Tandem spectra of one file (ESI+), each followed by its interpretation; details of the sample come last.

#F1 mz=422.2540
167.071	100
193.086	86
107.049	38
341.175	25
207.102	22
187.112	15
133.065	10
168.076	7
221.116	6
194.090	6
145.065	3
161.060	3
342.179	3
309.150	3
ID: Likely formula C23H32O6 ([M+NH4]+, ion C23H36NO6+). Likely class: Diarylheptanoids. Elutes at 4.1 min.
Peak formulas, by exact mass: 107.049 C7H7O+; 133.065 C9H9O+; 167.071 C9H11O3+; 187.112 C13H15O+; 193.086 C11H13O3+; 207.102 C12H15O3+; 221.116 C13H17O3+; 341.175 C21H25O4+ (loss of C2H11NO2)

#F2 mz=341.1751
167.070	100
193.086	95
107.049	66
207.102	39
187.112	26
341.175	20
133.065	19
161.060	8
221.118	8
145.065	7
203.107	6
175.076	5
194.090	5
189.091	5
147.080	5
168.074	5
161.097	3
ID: The ion is C21H25O4+. Possibly an in-source product of F1. Elutes at 4.1 min.
Peak formulas, by exact mass: 107.049 C7H7O+; 133.065 C9H9O+; 145.065 C10H9O+; 147.080 C10H11O+; 161.060 C10H9O2+; 167.070 C9H11O3+; 175.076 C11H11O2+; 187.112 C13H15O+; 189.091 C12H13O2+; 193.086 C11H13O3+; 203.107 C13H15O2+; 207.102 C12H15O3+; 221.118 C13H17O3+; 341.175 precursor

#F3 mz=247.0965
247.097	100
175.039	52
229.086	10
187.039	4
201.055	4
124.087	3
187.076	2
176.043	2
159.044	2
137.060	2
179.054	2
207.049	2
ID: Likely formula C14H14O4 ([M+H]+, ion C14H15O4+). Likely class: Coumarins and derivatives. Elutes at 4.1 min.
Peak formulas, by exact mass: 159.044 C10H7O2+ (loss of C4H8O2); 175.039 C10H7O3+ (loss of C4H8O); 187.039 C11H7O3+ (loss of C3H8O); 187.076 C12H11O2+ (loss of C2H4O2); 201.055 C12H9O3+ (loss of C2H6O); 229.086 C14H13O3+ (loss of H2O); 247.097 precursor
Chance of each structure for C14H14O4 [M+H]+: CC1(C)Oc2ccc3ccc(=O)oc3c2CC1O 28%; columbianetin, CC(C)(O)C1Cc2c(ccc3ccc(=O)oc23)O1 14%; CC1(CO)CCc2c(ccc3ccc(=O)oc23)O1 11%; CC(CO)C1Cc2c(ccc3ccc(=O)oc23)O1 (in silico) 8%; CC1(C)OC1Cc1c(O)ccc2ccc(=O)oc12 3%; something else 36%

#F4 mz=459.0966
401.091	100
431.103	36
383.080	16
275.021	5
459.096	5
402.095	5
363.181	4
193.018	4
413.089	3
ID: No confident match or formula. Elutes at 4.2 min.

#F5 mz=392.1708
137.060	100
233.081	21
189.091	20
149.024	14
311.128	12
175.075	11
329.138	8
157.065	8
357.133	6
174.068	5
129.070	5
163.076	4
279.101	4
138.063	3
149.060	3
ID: C20H22O7, [M+NH4]+: Nortrachelogenin or an isomer (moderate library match). COc1cc(CC2COC(=O)C2(O)Cc2ccc(O)c(OC)c2)ccc1O. (Lignans, neolignans and related compounds / Furanoid lignans). Elutes at 4.2 min.
Peak formulas, by exact mass: 129.070 C10H9+; 137.060 C8H9O2+; 149.060 C9H9O2+; 157.065 C11H9O+; 163.076 C10H11O2+; 175.075 C11H11O2+; 189.091 C12H13O2+; 233.081 C13H13O4+; 279.101 C18H15O3+; 311.128 C19H19O4+ (loss of CH7NO3); 329.138 C19H21O5+ (loss of CH5NO2); 357.133 C20H21O6+ (loss of H2O + NH3)

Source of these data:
Acquired on: Q-Exactive plus
Method: MS1 resolution 35K, TOP4
Run type: standard
Material: NIH standard mixture
Dose: concentration level 1
Dataset: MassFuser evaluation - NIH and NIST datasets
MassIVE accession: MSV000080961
